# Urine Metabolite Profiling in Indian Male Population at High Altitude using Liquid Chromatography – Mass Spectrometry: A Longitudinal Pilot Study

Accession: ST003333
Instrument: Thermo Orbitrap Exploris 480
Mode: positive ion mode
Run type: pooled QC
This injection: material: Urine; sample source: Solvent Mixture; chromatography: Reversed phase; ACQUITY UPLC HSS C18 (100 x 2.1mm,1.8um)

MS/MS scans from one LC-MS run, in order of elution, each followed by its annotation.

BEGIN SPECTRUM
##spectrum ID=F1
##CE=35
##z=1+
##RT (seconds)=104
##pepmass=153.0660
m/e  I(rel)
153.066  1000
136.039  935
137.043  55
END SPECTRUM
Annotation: Ion C7H9N2O2+, likely [M+H]+ of C7H8N2O2; structure open.
Peak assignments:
136.039 C7H6NO2+ loss of NH3
153.066 precursor
Possible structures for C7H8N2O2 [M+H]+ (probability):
N1-Methyl-4-pyridone-3-carboxamide, Cn1ccc(=O)c(C(N)=O)c1 0.48
something else 0.52

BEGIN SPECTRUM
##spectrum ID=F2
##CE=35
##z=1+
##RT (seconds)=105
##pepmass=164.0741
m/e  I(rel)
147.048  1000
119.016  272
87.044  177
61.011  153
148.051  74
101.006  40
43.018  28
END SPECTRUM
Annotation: The ion is C6H14NO2S+. Class: Carboxylic acids and derivatives.
Peak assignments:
61.011 C2H5S+ loss of C4H9NO2
87.044 C4H7O2+ loss of C2H7NS
101.006 C4H5OS+ loss of C2H9NO
119.016 C4H7O2S+ loss of C2H7N
147.048 C6H11O2S+ loss of NH3

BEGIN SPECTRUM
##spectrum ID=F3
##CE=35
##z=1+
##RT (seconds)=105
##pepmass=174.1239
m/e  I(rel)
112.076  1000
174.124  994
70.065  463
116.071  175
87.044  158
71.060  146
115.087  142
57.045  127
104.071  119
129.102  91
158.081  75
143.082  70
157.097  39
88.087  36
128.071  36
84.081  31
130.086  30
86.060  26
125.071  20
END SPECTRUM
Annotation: Ion C7H16N3O2+, likely [M+H]+ of C7H15N3O2; structure open. Class: Carboxylic acids and derivatives.
Peak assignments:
57.045 C2H5N2+ loss of C5H11NO2
70.065 C4H8N+ loss of C3H8N2O2
71.060 C3H7N2+ loss of C4H9NO2
87.044 C4H7O2+ loss of C3H9N3
104.071 C4H10NO2+ loss of C3H6N2
112.076 C6H10NO+ loss of CH6N2O
115.087 C5H11N2O+ loss of C2H5NO
116.071 C5H10NO2+ loss of C2H6N2
129.102 C6H13N2O+ loss of CH3NO
143.082 C6H11N2O2+ loss of CH5N
174.124 precursor
Possible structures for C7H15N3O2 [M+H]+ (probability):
CN=C(NC)NCCCC(=O)O (in silico) 0.16
NIO, CC(=N)NCCCC(N)C(=O)O 0.05
something else 0.79

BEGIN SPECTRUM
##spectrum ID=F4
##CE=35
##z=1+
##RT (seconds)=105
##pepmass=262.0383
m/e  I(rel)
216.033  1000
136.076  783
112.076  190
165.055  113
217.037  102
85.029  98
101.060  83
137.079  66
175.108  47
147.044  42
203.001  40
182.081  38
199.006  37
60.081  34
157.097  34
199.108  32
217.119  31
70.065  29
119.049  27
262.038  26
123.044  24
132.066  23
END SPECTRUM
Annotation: The ion is C9H12NO6S+. Class: Carboxylic acids and derivatives.
Peak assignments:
85.029 C4H5O2+ loss of C5H7NO4S
101.060 C5H9O2+ loss of C4H3NO4S
112.076 C6H10NO+ loss of C3H2O5S
136.076 C8H10NO+ loss of CH2O5S
165.055 C9H9O3+ loss of H3NO3S
216.033 C8H10NO4S+ loss of CH2O2
262.038 precursor

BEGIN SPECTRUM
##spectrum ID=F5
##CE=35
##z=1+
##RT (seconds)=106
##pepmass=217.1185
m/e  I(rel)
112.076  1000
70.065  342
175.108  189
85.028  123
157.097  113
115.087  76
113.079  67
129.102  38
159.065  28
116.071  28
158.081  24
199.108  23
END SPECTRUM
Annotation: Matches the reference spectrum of 2,5-Bis(acetylamino)pentanoic acid. Formula C9H16N2O4, ion [M+H]+, structure C(CCC(NC(C)=O)C(=O)O)NC(C)=O. Compound class: Organic acids and derivatives / Carboxylic acids and derivatives.
Peak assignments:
70.065 C4H8N+ loss of C5H9NO4
85.028 C4H5O2+ loss of C5H12N2O2
112.076 C6H10NO+ loss of C3H7NO3
115.087 C5H11N2O+ loss of C4H6O3
116.071 C5H10NO2+ loss of C4H7NO2
129.102 C6H13N2O+ loss of C3H4O3
157.097 C7H13N2O2+ loss of C2H4O2
158.081 C7H12NO3+ loss of C2H5NO
159.065 C7H11O4+ loss of C2H6N2
175.108 C7H15N2O3+ loss of C2H2O
199.108 C9H15N2O3+ loss of H2O

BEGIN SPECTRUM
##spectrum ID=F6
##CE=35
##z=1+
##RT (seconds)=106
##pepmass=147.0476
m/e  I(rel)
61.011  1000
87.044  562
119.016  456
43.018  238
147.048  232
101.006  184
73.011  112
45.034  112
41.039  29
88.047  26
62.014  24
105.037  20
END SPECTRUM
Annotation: Ion formula probably C6H11O2S+.
Peak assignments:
43.018 C2H3O+ loss of C4H8OS
45.034 C2H5O+ loss of C4H6OS
61.011 C2H5S+ loss of C4H6O2
73.011 C3H5S+ loss of C3H6O2
87.044 C4H7O2+ loss of C2H4S
101.006 C4H5OS+ loss of C2H6O
119.016 C4H7O2S+ loss of C2H4
147.048 precursor

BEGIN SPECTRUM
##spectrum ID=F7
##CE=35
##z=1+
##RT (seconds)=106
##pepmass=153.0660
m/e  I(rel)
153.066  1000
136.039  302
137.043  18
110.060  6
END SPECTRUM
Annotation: Ion C7H9N2O2+, likely [M+H]+ of C7H8N2O2; structure open.
Peak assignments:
136.039 C7H6NO2+ loss of NH3
153.066 precursor
Possible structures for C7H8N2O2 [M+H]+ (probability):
N1-Methyl-4-pyridone-3-carboxamide, Cn1ccc(=O)c(C(N)=O)c1 0.30
1,5,6,7-tetrahydrocyclopenta[d]pyrimidine-2,4-dione, O=c1[nH]c2c(c(=O)[nH]1)CCC2 0.03
something else 0.67

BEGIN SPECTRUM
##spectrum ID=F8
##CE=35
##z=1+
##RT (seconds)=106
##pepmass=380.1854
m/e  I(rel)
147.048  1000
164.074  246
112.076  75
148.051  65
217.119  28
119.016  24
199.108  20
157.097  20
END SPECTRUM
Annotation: Level 4: C15H29N3O6S | [M+H]+.
Peak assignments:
112.076 C6H10NO+
147.048 C6H11O2S+
164.074 C6H14NO2S+

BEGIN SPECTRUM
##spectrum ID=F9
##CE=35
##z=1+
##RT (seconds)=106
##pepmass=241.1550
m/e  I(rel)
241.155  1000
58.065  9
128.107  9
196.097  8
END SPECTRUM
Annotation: The ion is C12H21N2O3+.
Peak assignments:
58.065 C3H8N+ loss of C9H13NO3
128.107 C7H14NO+ loss of C5H7NO2
196.097 C10H14NO3+ loss of C2H7N
241.155 precursor

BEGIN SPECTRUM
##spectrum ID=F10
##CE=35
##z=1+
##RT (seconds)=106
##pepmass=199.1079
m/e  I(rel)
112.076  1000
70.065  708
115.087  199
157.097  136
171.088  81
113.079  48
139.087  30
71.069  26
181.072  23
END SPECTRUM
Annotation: Ion C9H15N2O3+, likely [M+H]+ of C9H14N2O3; structure open. Class: Carboxylic acids and derivatives.
Peak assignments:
70.065 C4H8N+ loss of C5H7NO3
112.076 C6H10NO+ loss of C3H5NO2
115.087 C5H11N2O+ loss of C4H4O2
157.097 C7H13N2O2+ loss of C2H2O
Possible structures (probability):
N,1-diacetylpyrrolidine-2-carboxamide, CC(=O)NC(=O)C1CCCN1C(C)=O as [M+H]+ 0.12
2,5-Bis(acetylamino)pentanoic acid, CC(=O)NCCCC(NC(C)=O)C(=O)O as [M+H-H2O]+ 0.08
something else 0.80

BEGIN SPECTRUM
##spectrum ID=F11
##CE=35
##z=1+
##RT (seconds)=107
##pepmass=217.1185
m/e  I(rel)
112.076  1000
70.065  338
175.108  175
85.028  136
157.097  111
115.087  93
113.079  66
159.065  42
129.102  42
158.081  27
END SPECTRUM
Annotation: C9H16N2O4, seen as [M+H]+. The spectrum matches 2,5-Bis(acetylamino)pentanoic acid, CC(=O)NCCCC(NC(C)=O)C(=O)O (MSI level 2). Class: Carboxylic acids and derivatives.
Peak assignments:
70.065 C4H8N+ loss of C5H9NO4
85.028 C4H5O2+ loss of C5H12N2O2
112.076 C6H10NO+ loss of C3H7NO3
115.087 C5H11N2O+ loss of C4H6O3
129.102 C6H13N2O+ loss of C3H4O3
157.097 C7H13N2O2+ loss of C2H4O2
158.081 C7H12NO3+ loss of C2H5NO
159.065 C7H11O4+ loss of C2H6N2
175.108 C7H15N2O3+ loss of C2H2O

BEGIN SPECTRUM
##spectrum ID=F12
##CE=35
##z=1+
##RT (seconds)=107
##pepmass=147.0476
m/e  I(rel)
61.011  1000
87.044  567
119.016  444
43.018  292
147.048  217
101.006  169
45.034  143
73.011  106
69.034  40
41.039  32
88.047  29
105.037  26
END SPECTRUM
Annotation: Ion formula probably C6H11O2S+.
Peak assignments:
43.018 C2H3O+ loss of C4H8OS
45.034 C2H5O+ loss of C4H6OS
61.011 C2H5S+ loss of C4H6O2
73.011 C3H5S+ loss of C3H6O2
87.044 C4H7O2+ loss of C2H4S
101.006 C4H5OS+ loss of C2H6O
119.016 C4H7O2S+ loss of C2H4
147.048 precursor

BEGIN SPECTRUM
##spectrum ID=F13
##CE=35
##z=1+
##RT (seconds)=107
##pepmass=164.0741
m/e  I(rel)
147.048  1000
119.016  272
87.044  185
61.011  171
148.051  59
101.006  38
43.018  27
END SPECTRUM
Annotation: The ion is C6H14NO2S+. Class: Carboxylic acids and derivatives.
Peak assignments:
61.011 C2H5S+ loss of C4H9NO2
87.044 C4H7O2+ loss of C2H7NS
119.016 C4H7O2S+ loss of C2H7N
147.048 C6H11O2S+ loss of NH3

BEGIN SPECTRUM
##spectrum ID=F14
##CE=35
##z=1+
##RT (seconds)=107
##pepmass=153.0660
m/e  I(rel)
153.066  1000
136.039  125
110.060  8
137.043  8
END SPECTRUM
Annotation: Ion C7H9N2O2+, likely [M+H]+ of C7H8N2O2; structure open.
Peak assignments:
110.060 C6H8NO+ loss of HNCO
136.039 C7H6NO2+ loss of NH3
153.066 precursor
Possible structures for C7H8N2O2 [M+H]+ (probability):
N1-Methyl-4-pyridone-3-carboxamide, Cn1ccc(=O)c(C(N)=O)c1 0.30
1,5,6,7-tetrahydrocyclopenta[d]pyrimidine-2,4-dione, O=c1[nH]c2c(c(=O)[nH]1)CCC2 0.03
something else 0.67

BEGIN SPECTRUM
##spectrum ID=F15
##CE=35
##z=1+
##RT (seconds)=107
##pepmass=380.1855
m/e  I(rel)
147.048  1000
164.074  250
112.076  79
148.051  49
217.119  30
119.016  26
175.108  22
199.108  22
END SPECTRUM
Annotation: Ion C15H30N3O6S+; neutral C15H29N3O6S, RDBE 3; structure open.
Peak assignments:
112.076 C6H10NO+
147.048 C6H11O2S+
164.074 C6H14NO2S+

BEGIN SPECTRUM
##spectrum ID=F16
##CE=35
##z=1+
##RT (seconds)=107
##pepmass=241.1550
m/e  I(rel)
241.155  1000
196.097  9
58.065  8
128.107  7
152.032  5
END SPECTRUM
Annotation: The ion is C12H21N2O3+.
Peak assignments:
58.065 C3H8N+ loss of C9H13NO3
128.107 C7H14NO+ loss of C5H7NO2
196.097 C10H14NO3+ loss of C2H7N
241.155 precursor

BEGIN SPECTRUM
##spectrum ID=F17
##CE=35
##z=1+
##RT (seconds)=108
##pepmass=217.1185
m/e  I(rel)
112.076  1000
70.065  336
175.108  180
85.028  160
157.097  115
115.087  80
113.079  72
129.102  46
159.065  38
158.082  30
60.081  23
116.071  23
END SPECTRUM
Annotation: Level 2: 2,5-Bis(acetylamino)pentanoic acid | C9H16N2O4 | [M+H]+ | CC(=O)NCCCC(NC(C)=O)C(=O)O. Class: Organic acids and derivatives / Carboxylic acids and derivatives.
Peak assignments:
60.081 C3H10N+ loss of C6H7NO4
70.065 C4H8N+ loss of C5H9NO4
85.028 C4H5O2+ loss of C5H12N2O2
112.076 C6H10NO+ loss of C3H7NO3
115.087 C5H11N2O+ loss of C4H6O3
116.071 C5H10NO2+ loss of C4H7NO2
129.102 C6H13N2O+ loss of C3H4O3
157.097 C7H13N2O2+ loss of C2H4O2
158.082 C7H12NO3+ loss of C2H5NO
159.065 C7H11O4+ loss of C2H6N2
175.108 C7H15N2O3+ loss of C2H2O

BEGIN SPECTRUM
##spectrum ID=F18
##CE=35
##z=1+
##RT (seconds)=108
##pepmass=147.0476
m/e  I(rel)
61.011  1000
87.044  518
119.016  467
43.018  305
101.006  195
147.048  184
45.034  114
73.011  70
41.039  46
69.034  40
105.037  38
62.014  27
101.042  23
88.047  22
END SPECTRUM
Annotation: Ion formula probably C6H11O2S+.
Peak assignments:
41.039 C3H5+ loss of C3H6O2S
43.018 C2H3O+ loss of C4H8OS
45.034 C2H5O+ loss of C4H6OS
61.011 C2H5S+ loss of C4H6O2
69.034 C4H5O+ loss of C2H6OS
73.011 C3H5S+ loss of C3H6O2
87.044 C4H7O2+ loss of C2H4S
101.006 C4H5OS+ loss of C2H6O
119.016 C4H7O2S+ loss of C2H4
147.048 precursor
